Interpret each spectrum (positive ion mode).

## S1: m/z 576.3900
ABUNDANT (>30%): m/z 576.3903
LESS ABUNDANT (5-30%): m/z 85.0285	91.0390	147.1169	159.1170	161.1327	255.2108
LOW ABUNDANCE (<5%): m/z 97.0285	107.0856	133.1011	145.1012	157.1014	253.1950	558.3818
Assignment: Likely formula C33H53NO7 ([M+H]+, ion C33H54NO7+). Class: Steroids and steroid derivatives. Eluted at 9.1 min.
Assigned peaks: 576.3903 C33H54NO7+ (precursor); 255.2108 C19H27+; 253.1950 C19H25+; 161.1327 C12H17+; 159.1170 C12H15+; 157.1014 C12H13+; 147.1169 C11H15+; 145.1012 C11H13+; 133.1011 C10H13+; 107.0856 C8H11+; 97.0285 C5H5O2+; 91.0390 C3H7O3+; 85.0285 C4H5O2+

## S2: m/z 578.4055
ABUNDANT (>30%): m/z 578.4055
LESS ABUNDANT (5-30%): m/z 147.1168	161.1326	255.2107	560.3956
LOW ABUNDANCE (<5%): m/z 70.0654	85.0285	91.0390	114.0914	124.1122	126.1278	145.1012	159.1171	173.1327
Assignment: The ion is C33H56NO7+. Class: Steroids and steroid derivatives. Eluted at 9.1 min.
Assigned peaks: 578.4055 C33H56NO7+ (precursor); 560.3956 C33H54NO6+ (H2O lost); 255.2107 C19H27+; 173.1327 C13H17+; 161.1326 C12H17+; 159.1171 C12H15+; 147.1168 C11H15+; 145.1012 C11H13+; 126.1278 C8H16N+; 124.1122 C8H14N+; 114.0914 C6H12NO+; 91.0390 C3H7O3+; 85.0285 C4H5O2+; 70.0654 C4H8N+

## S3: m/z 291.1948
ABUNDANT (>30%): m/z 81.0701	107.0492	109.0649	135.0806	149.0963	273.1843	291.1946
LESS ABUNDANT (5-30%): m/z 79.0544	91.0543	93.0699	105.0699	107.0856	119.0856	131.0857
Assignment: The ion is C18H27O3+. Eluted at 9.1 min.
Assigned peaks: 291.1946 C18H27O3+ (precursor); 273.1843 C18H25O2+ (H2O lost); 149.0963 C10H13O+; 135.0806 C9H11O+; 131.0857 C10H11+; 119.0856 C9H11+; 109.0649 C7H9O+; 107.0856 C8H11+; 107.0492 C7H7O+; 105.0699 C8H9+; 93.0699 C7H9+; 91.0543 C7H7+; 81.0701 C6H9+; 79.0544 C6H7+

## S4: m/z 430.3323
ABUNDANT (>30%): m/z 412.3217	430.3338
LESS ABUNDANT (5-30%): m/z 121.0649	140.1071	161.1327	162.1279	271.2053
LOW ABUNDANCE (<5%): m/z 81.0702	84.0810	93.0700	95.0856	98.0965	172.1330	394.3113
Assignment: The ion is C27H44NO3+. Class: Steroids and steroid derivatives. Eluted at 9.1 min.
Assigned peaks: 430.3338 C27H44NO3+ (precursor); 412.3217 C27H42NO2+ (H2O lost); 394.3113 C27H40NO+ (2 H2O lost); 271.2053 C19H27O+; 172.1330 C9H18NO2+; 162.1279 C11H16N+; 161.1327 C12H17+; 140.1071 C8H14NO+; 121.0649 C8H9O+; 98.0965 C6H12N+; 95.0856 C7H11+; 93.0700 C7H9+; 84.0810 C5H10N+; 81.0702 C6H9+

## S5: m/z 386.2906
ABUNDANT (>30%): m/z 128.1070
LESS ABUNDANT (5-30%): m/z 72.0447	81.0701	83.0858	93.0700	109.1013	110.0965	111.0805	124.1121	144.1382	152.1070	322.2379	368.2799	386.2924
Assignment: Likely formula C21H39NO5 ([M+H]+, ion C21H40NO5+). Eluted at 9.2 min.
Assigned peaks: 386.2924 C21H40NO5+ (precursor); 368.2799 C21H38NO4+ (H2O lost); 322.2379 C19H32NO3+ (C2H8O2 lost); 152.1070 C9H14NO+; 144.1382 C8H18NO+; 128.1070 C7H14NO+; 124.1121 C8H14N+; 111.0805 C7H11O+; 110.0965 C7H12N+; 109.1013 C8H13+; 93.0700 C7H9+; 83.0858 C6H11+; 81.0701 C6H9+; 72.0447 C3H6NO+

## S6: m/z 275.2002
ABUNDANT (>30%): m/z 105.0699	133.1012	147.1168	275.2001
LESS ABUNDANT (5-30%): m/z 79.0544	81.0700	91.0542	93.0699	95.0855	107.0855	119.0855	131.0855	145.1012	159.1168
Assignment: The ion is C18H27O2+. Class: Fatty Acyls. Eluted at 9.2 min.
Assigned peaks: 275.2001 C18H27O2+ (precursor); 159.1168 C12H15+; 147.1168 C11H15+; 145.1012 C11H13+; 133.1012 C10H13+; 131.0855 C10H11+; 119.0855 C9H11+; 107.0855 C8H11+; 105.0699 C8H9+; 95.0855 C7H11+; 93.0699 C7H9+; 91.0542 C7H7+; 81.0700 C6H9+; 79.0544 C6H7+

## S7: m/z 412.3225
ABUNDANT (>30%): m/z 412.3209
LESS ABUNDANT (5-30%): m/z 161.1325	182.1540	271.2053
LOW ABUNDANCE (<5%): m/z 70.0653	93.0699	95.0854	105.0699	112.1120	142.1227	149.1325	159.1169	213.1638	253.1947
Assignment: The ion is C27H42NO2+. Class: Steroids and steroid derivatives. Eluted at 9.2 min.
Assigned peaks: 412.3209 C27H42NO2+ (precursor); 271.2053 C19H27O+; 253.1947 C19H25+; 213.1638 C16H21+; 182.1540 C11H20NO+; 161.1325 C12H17+; 159.1169 C12H15+; 149.1325 C11H17+; 142.1227 C8H16NO+; 112.1120 C7H14N+; 105.0699 C8H9+; 95.0854 C7H11+; 93.0699 C7H9+; 70.0653 C4H8N+

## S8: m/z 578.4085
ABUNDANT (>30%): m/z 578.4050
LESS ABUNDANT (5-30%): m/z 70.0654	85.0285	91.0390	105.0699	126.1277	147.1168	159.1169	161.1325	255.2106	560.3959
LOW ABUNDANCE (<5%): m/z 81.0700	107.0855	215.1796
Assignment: Likely formula C33H55NO7 ([M+H]+, ion C33H56NO7+). Class: Steroids and steroid derivatives. Eluted at 9.3 min.
Structure candidates for C33H55NO7 [M+H]+, most likely first: CC1CCC2(NC1)OC1CC3C4CCC5CC(OC6OC(CO)C(O)C(O)C6O)CCC5(C)C4CCC3(C)C1C2C: 0.46; something else: 0.54
Assigned peaks: 578.4050 C33H56NO7+ (precursor); 560.3959 C33H54NO6+ (H2O lost); 255.2106 C19H27+; 215.1796 C16H23+; 161.1325 C12H17+; 159.1169 C12H15+; 147.1168 C11H15+; 126.1277 C8H16N+; 107.0855 C8H11+; 105.0699 C8H9+; 91.0390 C3H7O3+; 85.0285 C4H5O2+; 81.0700 C6H9+; 70.0654 C4H8N+

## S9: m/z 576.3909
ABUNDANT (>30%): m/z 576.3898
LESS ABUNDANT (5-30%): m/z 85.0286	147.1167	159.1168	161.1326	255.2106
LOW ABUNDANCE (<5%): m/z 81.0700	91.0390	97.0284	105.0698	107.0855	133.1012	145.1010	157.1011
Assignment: Likely formula C33H53NO7 ([M+H]+, ion C33H54NO7+). Class: Steroids and steroid derivatives. Eluted at 9.3 min.
Assigned peaks: 576.3898 C33H54NO7+ (precursor); 255.2106 C19H27+; 161.1326 C12H17+; 159.1168 C12H15+; 157.1011 C12H13+; 147.1167 C11H15+; 145.1010 C11H13+; 133.1012 C10H13+; 107.0855 C8H11+; 105.0698 C8H9+; 97.0284 C5H5O2+; 91.0390 C3H7O3+; 85.0286 C4H5O2+; 81.0700 C6H9+

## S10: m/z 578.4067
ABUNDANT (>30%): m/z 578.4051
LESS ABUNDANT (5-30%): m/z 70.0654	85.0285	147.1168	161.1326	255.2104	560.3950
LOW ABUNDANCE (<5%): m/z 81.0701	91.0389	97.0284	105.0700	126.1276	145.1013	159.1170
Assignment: Likely formula C33H55NO7 ([M+H]+, ion C33H56NO7+). Class: Steroids and steroid derivatives. Eluted at 9.3 min.
Structure candidates for C33H55NO7 [M+H]+, most likely first: CC1CCC2(NC1)OC1CC3C4CCC5CC(OC6OC(CO)C(O)C(O)C6O)CCC5(C)C4CCC3(C)C1C2C: 0.46; something else: 0.54
Assigned peaks: 578.4051 C33H56NO7+ (precursor); 560.3950 C33H54NO6+ (H2O lost); 255.2104 C19H27+; 161.1326 C12H17+; 159.1170 C12H15+; 147.1168 C11H15+; 145.1013 C11H13+; 126.1276 C8H16N+; 105.0700 C8H9+; 97.0284 C5H5O2+; 91.0389 C3H7O3+; 85.0285 C4H5O2+; 81.0701 C6H9+; 70.0654 C4H8N+

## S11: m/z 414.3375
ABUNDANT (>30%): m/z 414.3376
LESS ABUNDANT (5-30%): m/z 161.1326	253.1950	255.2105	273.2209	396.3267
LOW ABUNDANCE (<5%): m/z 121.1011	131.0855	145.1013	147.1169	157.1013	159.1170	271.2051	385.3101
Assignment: The ion is C27H44NO2+. Class: Steroids and steroid derivatives. Eluted at 9.4 min.
Assigned peaks: 414.3376 C27H44NO2+ (precursor); 396.3267 C27H42NO+ (H2O lost); 385.3101 C26H41O2+ (CH3N lost); 273.2209 C19H29O+; 271.2051 C19H27O+; 255.2105 C19H27+; 253.1950 C19H25+; 161.1326 C12H17+; 159.1170 C12H15+; 157.1013 C12H13+; 147.1169 C11H15+; 145.1013 C11H13+; 131.0855 C10H11+; 121.1011 C9H13+

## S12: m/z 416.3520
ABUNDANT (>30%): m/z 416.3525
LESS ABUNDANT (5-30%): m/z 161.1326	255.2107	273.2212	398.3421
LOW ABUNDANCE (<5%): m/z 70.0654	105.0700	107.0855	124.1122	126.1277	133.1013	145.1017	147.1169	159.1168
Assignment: Tomatidine, C27H45NO2, [M+H]+, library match (level 2). SMILES C1CC2(C)C(CCC3C2CCC2(C)C3CC3OC4(CCC(C)CN4)C(C)C32)CC1O. Class: Lipids and lipid-like molecules / Steroids and steroid derivatives. Eluted at 9.4 min.
Assigned peaks: 416.3525 C27H46NO2+ (precursor); 398.3421 C27H44NO+ (H2O lost); 273.2212 C19H29O+; 255.2107 C19H27+; 161.1326 C12H17+; 159.1168 C12H15+; 147.1169 C11H15+; 145.1017 C11H13+; 133.1013 C10H13+; 126.1277 C8H16N+; 124.1122 C8H14N+; 107.0855 C8H11+; 105.0700 C8H9+; 70.0654 C4H8N+

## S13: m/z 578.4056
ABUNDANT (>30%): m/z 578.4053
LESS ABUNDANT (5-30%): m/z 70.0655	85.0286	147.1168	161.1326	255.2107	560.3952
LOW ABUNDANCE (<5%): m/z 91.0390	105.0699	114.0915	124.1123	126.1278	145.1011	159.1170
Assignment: The ion is C33H56NO7+. Class: Steroids and steroid derivatives. Eluted at 9.4 min.
Assigned peaks: 578.4053 C33H56NO7+ (precursor); 560.3952 C33H54NO6+ (H2O lost); 255.2107 C19H27+; 161.1326 C12H17+; 159.1170 C12H15+; 147.1168 C11H15+; 145.1011 C11H13+; 126.1278 C8H16N+; 124.1123 C8H14N+; 114.0915 C6H12NO+; 105.0699 C8H9+; 91.0390 C3H7O3+; 85.0286 C4H5O2+; 70.0655 C4H8N+

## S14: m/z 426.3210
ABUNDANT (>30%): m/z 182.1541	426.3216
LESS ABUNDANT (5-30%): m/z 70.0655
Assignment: Ion formula probably C24H44NO5+. Eluted at 9.4 min.
Assigned peaks: 426.3216 C24H44NO5+ (precursor); 182.1541 C11H20NO+; 70.0655 C4H8N+

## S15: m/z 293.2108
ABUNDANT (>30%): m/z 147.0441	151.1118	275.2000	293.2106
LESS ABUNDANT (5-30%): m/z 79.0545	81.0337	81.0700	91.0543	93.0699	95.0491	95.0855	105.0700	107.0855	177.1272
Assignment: The ion is C18H29O3+. Eluted at 9.4 min.
Assigned peaks: 293.2106 C18H29O3+ (precursor); 275.2000 C18H27O2+ (H2O lost); 177.1272 C12H17O+; 151.1118 C10H15O+; 147.0441 C9H7O2+; 107.0855 C8H11+; 105.0700 C8H9+; 95.0855 C7H11+; 95.0491 C6H7O+; 93.0699 C7H9+; 91.0543 C7H7+; 81.0700 C6H9+; 81.0337 C5H5O+; 79.0545 C6H7+

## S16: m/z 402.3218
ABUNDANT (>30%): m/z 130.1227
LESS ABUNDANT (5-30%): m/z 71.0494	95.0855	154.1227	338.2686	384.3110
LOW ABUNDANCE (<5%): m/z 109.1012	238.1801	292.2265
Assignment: Likely formula C22H43NO5 ([M+H]+, ion C22H44NO5+). Eluted at 9.4 min.
Assigned peaks: 384.3110 C22H42NO4+ (H2O lost); 338.2686 C20H36NO3+ (C2H8O2 lost); 154.1227 C9H16NO+; 130.1227 C7H16NO+; 109.1012 C8H13+; 95.0855 C7H11+; 71.0494 C4H7O+

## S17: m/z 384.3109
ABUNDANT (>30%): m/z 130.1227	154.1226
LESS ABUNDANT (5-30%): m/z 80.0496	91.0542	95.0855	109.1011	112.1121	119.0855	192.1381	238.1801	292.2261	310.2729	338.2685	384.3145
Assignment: The ion is C22H42NO4+. Eluted at 9.5 min.
Assigned peaks: 384.3145 C22H42NO4+ (precursor); 338.2685 C20H36NO3+ (C2H6O lost); 310.2729 C19H36NO2+ (C3H6O2 lost); 238.1801 C14H24NO2+; 192.1381 C12H18NO+; 154.1226 C9H16NO+; 130.1227 C7H16NO+; 119.0855 C9H11+; 112.1121 C7H14N+; 109.1011 C8H13+; 95.0855 C7H11+; 91.0542 C7H7+; 80.0496 C5H6N+

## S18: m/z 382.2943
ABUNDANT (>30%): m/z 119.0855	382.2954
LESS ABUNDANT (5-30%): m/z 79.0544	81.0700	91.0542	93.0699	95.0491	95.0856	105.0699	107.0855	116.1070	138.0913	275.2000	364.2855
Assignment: The ion is C22H40NO4+. Eluted at 9.5 min.
Assigned peaks: 382.2954 C22H40NO4+ (precursor); 364.2855 C22H38NO3+ (H2O lost); 138.0913 C8H12NO+; 119.0855 C9H11+; 116.1070 C6H14NO+; 107.0855 C8H11+; 105.0699 C8H9+; 95.0856 C7H11+; 95.0491 C6H7O+; 93.0699 C7H9+; 91.0542 C7H7+; 81.0700 C6H9+; 79.0544 C6H7+

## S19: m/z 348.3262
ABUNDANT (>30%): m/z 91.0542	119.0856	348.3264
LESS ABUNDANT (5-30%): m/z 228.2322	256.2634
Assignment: The ion is C23H42NO+. Class: Benzene and substituted derivatives. Eluted at 9.5 min.
Assigned peaks: 348.3264 C23H42NO+ (precursor); 256.2634 C16H34NO+ (C7H8 lost); 228.2322 C14H30NO+; 119.0856 C9H11+; 91.0542 C7H7+

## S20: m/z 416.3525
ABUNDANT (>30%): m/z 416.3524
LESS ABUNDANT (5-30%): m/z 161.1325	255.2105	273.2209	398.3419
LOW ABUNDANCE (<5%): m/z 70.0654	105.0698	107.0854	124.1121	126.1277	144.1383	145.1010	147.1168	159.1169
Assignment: Neutral formula C27H45NO2 ([M+H]+); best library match Tomatidine, SMILES CC12CCC3C(CCC4CC(O)CCC43C)C1CC1OC3(CCC(C)CN3)C(C)C12. Belongs to Lipids and lipid-like molecules / Steroids and steroid derivatives. Eluted at 9.5 min.
Assigned peaks: 416.3524 C27H46NO2+ (precursor); 398.3419 C27H44NO+ (H2O lost); 273.2209 C19H29O+; 255.2105 C19H27+; 161.1325 C12H17+; 159.1169 C12H15+; 147.1168 C11H15+; 145.1010 C11H13+; 126.1277 C8H16N+; 124.1121 C8H14N+; 107.0854 C8H11+; 105.0698 C8H9+; 70.0654 C4H8N+

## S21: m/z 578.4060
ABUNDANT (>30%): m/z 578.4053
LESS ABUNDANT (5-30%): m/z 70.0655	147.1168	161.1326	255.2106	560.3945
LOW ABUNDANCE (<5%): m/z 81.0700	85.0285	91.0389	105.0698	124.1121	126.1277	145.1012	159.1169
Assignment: The ion is C33H56NO7+. Class: Steroids and steroid derivatives. Eluted at 9.5 min.
Assigned peaks: 578.4053 C33H56NO7+ (precursor); 560.3945 C33H54NO6+ (H2O lost); 255.2106 C19H27+; 161.1326 C12H17+; 159.1169 C12H15+; 147.1168 C11H15+; 145.1012 C11H13+; 126.1277 C8H16N+; 124.1121 C8H14N+; 105.0698 C8H9+; 91.0389 C3H7O3+; 85.0285 C4H5O2+; 81.0700 C6H9+; 70.0655 C4H8N+

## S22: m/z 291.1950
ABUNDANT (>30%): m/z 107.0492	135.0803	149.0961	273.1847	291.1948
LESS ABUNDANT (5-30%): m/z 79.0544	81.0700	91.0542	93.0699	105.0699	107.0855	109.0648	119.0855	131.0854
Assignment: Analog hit: 8-[3-oxo-2-[(E)-pent-2-enyl]cyclopenten-1-yl]octanoic acid | CCC=CCC1=C(CCCCCCCC(=O)O)CCC1=O | [M+H]+ | delta -2.0157 | -H2. Likely C18H26O3, observed as [M+H]+. Reads as two fewer hydrogens (one more ring or double bond). The formula is firmer than the structure. Eluted at 9.5 min.
Assigned peaks: 291.1948 C18H27O3+ (precursor); 273.1847 C18H25O2+ (H2O lost); 149.0961 C10H13O+; 135.0803 C9H11O+; 131.0854 C10H11+; 119.0855 C9H11+; 109.0648 C7H9O+; 107.0855 C8H11+; 107.0492 C7H7O+; 105.0699 C8H9+; 93.0699 C7H9+; 91.0542 C7H7+; 81.0700 C6H9+; 79.0544 C6H7+

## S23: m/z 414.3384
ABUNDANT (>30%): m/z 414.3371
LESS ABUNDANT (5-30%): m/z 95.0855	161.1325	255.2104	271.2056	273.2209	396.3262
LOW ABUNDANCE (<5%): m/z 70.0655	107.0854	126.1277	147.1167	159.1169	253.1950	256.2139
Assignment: The ion is C27H44NO2+. Class: Steroids and steroid derivatives. Eluted at 9.5 min.
Structure candidates for C27H43NO2 [M+H]+, most likely first: CC1CNC2=C(C1)OC1CC3C4CCC5CC(O)CCC5(C)C4CCC3(C)C1C2C: 0.10; CC1C=CC2(NC1)OC1CC3C4CCC5CC(O)CCC5(C)C4CCC3(C)C1C2C (in silico): 0.07; CC1CN=C(C(C)C2CCC3C4CCC5CC(O)CCC5(C)C4CCC23C)C(=O)C1: 0.04; something else: 0.79
Assigned peaks: 414.3371 C27H44NO2+ (precursor); 396.3262 C27H42NO+ (H2O lost); 273.2209 C19H29O+; 271.2056 C19H27O+; 255.2104 C19H27+; 253.1950 C19H25+; 161.1325 C12H17+; 159.1169 C12H15+; 147.1167 C11H15+; 126.1277 C8H16N+; 107.0854 C8H11+; 95.0855 C7H11+; 70.0655 C4H8N+

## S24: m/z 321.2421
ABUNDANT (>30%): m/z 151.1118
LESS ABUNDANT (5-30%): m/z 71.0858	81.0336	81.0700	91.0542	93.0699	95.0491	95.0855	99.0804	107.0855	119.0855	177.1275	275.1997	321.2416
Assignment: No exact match. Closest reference: FA 18:3;O ([M+H]+ 295.2268), shifted by +26.0157 (+C2H2). Formula C20H32O3, [M+H]+. The link is tentative. Eluted at 9.6 min.
Assigned peaks: 321.2416 C20H33O3+ (precursor); 177.1275 C12H17O+; 151.1118 C10H15O+; 119.0855 C9H11+; 107.0855 C8H11+; 99.0804 C6H11O+; 95.0855 C7H11+; 95.0491 C6H7O+; 93.0699 C7H9+; 91.0542 C7H7+; 81.0700 C6H9+; 81.0336 C5H5O+; 71.0858 C5H11+

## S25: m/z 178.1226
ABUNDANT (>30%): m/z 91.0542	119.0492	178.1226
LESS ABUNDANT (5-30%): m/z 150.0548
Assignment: The ion is C11H16NO+. Eluted at 9.6 min.
Structure candidates for C11H16NO [M]+, most likely first: [(E)-2-(4-hydroxyphenyl)ethenyl]-trimethylazanium, C[N+](C)(C)C=Cc1ccc(O)cc1: 0.12; trimethyl(phenacyl)azanium, C[N+](C)(C)CC(=O)c1ccccc1: 0.10; trimethyl-(4-methylbenzoyl)azanium, Cc1ccc(C(=O)[N+](C)(C)C)cc1: 0.06; (2-formylphenyl)methyl-trimethylazanium, C[N+](C)(C)Cc1ccccc1C=O: 0.05; something else: 0.67
Assigned peaks: 178.1226 C11H16NO+ (precursor); 119.0492 C8H7O+ (C3H9N lost); 91.0542 C7H7+ (C4H9NO lost)

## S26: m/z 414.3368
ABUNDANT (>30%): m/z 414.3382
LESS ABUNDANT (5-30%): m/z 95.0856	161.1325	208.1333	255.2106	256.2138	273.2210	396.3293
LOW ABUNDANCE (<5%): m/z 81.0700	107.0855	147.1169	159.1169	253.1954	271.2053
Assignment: The ion is C27H44NO2+. Class: Steroids and steroid derivatives. Eluted at 9.6 min.
Structure candidates for C27H43NO2 [M+H]+, most likely first: CC1CNC2=C(C1)OC1CC3C4CCC5CC(O)CCC5(C)C4CCC3(C)C1C2C: 0.10; CC1C=CC2(NC1)OC1CC3C4CCC5CC(O)CCC5(C)C4CCC3(C)C1C2C (in silico): 0.07; CC1CN=C(C(C)C2CCC3C4CCC5CC(O)CCC5(C)C4CCC23C)C(=O)C1: 0.04; something else: 0.79
Assigned peaks: 414.3382 C27H44NO2+ (precursor); 273.2210 C19H29O+; 271.2053 C19H27O+; 255.2106 C19H27+; 253.1954 C19H25+; 208.1333 C12H18NO2+; 161.1325 C12H17+; 159.1169 C12H15+; 147.1169 C11H15+; 107.0855 C8H11+; 95.0856 C7H11+; 81.0700 C6H9+

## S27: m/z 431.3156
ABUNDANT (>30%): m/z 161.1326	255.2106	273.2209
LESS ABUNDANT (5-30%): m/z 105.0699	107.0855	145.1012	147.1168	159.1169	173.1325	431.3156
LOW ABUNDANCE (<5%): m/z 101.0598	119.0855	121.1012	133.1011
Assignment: The ion is C27H43O4+. Class: Steroids and steroid derivatives. Eluted at 9.7 min.
Assigned peaks: 431.3156 C27H43O4+ (precursor); 273.2209 C19H29O+; 255.2106 C19H27+; 173.1325 C13H17+; 161.1326 C12H17+; 159.1169 C12H15+; 147.1168 C11H15+; 145.1012 C11H13+; 133.1011 C10H13+; 121.1012 C9H13+; 119.0855 C9H11+; 107.0855 C8H11+; 105.0699 C8H9+; 101.0598 C5H9O2+

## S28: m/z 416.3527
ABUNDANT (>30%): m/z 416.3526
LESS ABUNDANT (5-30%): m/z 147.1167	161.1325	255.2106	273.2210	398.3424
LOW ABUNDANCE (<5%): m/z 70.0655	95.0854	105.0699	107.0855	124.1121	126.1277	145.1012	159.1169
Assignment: Putatively Tomatidine (C27H45NO2, [M+H]+): CC1CCC2(NC1)OC1CC3C4CCC5CC(O)CCC5(C)C4CCC3(C)C1C2C. Belongs to Lipids and lipid-like molecules > Steroids and steroid derivatives. Eluted at 9.7 min.
Assigned peaks: 416.3526 C27H46NO2+ (precursor); 398.3424 C27H44NO+ (H2O lost); 273.2210 C19H29O+; 255.2106 C19H27+; 161.1325 C12H17+; 159.1169 C12H15+; 147.1167 C11H15+; 145.1012 C11H13+; 126.1277 C8H16N+; 124.1121 C8H14N+; 107.0855 C8H11+; 105.0699 C8H9+; 95.0854 C7H11+; 70.0655 C4H8N+

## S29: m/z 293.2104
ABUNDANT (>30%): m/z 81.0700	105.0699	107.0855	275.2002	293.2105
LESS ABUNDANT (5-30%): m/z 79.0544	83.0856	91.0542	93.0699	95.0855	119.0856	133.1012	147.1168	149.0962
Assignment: The ion is C18H29O3+. Class: Fatty Acyls. Eluted at 9.7 min.
Assigned peaks: 293.2105 C18H29O3+ (precursor); 275.2002 C18H27O2+ (H2O lost); 149.0962 C10H13O+; 147.1168 C11H15+; 133.1012 C10H13+; 119.0856 C9H11+; 107.0855 C8H11+; 105.0699 C8H9+; 95.0855 C7H11+; 93.0699 C7H9+; 91.0542 C7H7+; 83.0856 C6H11+; 81.0700 C6H9+; 79.0544 C6H7+

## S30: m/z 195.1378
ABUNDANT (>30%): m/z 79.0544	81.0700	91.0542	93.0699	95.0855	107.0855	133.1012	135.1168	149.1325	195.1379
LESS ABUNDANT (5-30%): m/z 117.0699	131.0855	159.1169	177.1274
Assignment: The ion is C12H19O2+. Eluted at 9.7 min.
Assigned peaks: 195.1379 C12H19O2+ (precursor); 177.1274 C12H17O+ (H2O lost); 159.1169 C12H15+ (2 H2O lost); 149.1325 C11H17+ (CH2O2 lost); 135.1168 C10H15+ (C2H4O2 lost); 133.1012 C10H13+ (C2H6O2 lost); 131.0855 C10H11+ (C2H8O2 lost); 117.0699 C9H9+ (C3H10O2 lost); 107.0855 C8H11+ (C4H8O2 lost); 95.0855 C7H11+; 93.0699 C7H9+; 91.0542 C7H7+; 81.0700 C6H9+; 79.0544 C6H7+

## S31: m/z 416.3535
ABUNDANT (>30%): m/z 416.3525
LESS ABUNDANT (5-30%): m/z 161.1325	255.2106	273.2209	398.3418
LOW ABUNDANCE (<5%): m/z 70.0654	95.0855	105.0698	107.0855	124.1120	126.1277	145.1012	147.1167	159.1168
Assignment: C27H45NO2, seen as [M+H]+. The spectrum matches Tomatidine, C12(C)CCC(O)CC1CCC1C2CCC2(C)C1CC1OC3(CCC(C)CN3)C(C)C12 (MSI level 2). Belongs to Lipids and lipid-like molecules / Steroids and steroid derivatives. Eluted at 9.7 min.
Assigned peaks: 416.3525 C27H46NO2+ (precursor); 398.3418 C27H44NO+ (H2O lost); 273.2209 C19H29O+; 255.2106 C19H27+; 161.1325 C12H17+; 159.1168 C12H15+; 147.1167 C11H15+; 145.1012 C11H13+; 126.1277 C8H16N+; 124.1120 C8H14N+; 107.0855 C8H11+; 105.0698 C8H9+; 95.0855 C7H11+; 70.0654 C4H8N+

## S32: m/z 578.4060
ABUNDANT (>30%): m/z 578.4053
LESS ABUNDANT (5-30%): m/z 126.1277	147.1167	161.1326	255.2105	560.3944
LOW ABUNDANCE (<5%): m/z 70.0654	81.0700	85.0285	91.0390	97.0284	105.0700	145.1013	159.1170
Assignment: The ion is C33H56NO7+. Class: Steroids and steroid derivatives. Eluted at 9.8 min.
Assigned peaks: 578.4053 C33H56NO7+ (precursor); 560.3944 C33H54NO6+ (H2O lost); 255.2105 C19H27+; 161.1326 C12H17+; 159.1170 C12H15+; 147.1167 C11H15+; 145.1013 C11H13+; 126.1277 C8H16N+; 105.0700 C8H9+; 97.0284 C5H5O2+; 91.0390 C3H7O3+; 85.0285 C4H5O2+; 81.0700 C6H9+; 70.0654 C4H8N+

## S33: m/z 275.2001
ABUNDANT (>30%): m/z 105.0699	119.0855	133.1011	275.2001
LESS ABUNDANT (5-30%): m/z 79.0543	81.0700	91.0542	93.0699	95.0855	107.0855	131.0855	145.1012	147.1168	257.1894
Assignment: The ion is C18H27O2+. Class: Fatty Acyls. Eluted at 9.8 min.
Assigned peaks: 275.2001 C18H27O2+ (precursor); 257.1894 C18H25O+ (H2O lost); 147.1168 C11H15+; 145.1012 C11H13+; 133.1011 C10H13+; 131.0855 C10H11+; 119.0855 C9H11+; 107.0855 C8H11+; 105.0699 C8H9+; 95.0855 C7H11+; 93.0699 C7H9+; 91.0542 C7H7+; 81.0700 C6H9+; 79.0543 C6H7+

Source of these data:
Species: Solanum lycopersicum
Mass spectrometer: Q Exactive
Preparation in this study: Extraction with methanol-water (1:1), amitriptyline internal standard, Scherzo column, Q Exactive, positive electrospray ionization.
Extract: methanol-water (1:1)
Time: 48h
Method: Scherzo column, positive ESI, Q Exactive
Material: Seedling
Study: Tomato Endophyte Positive Mode
Tags: Tomato, Endophyte
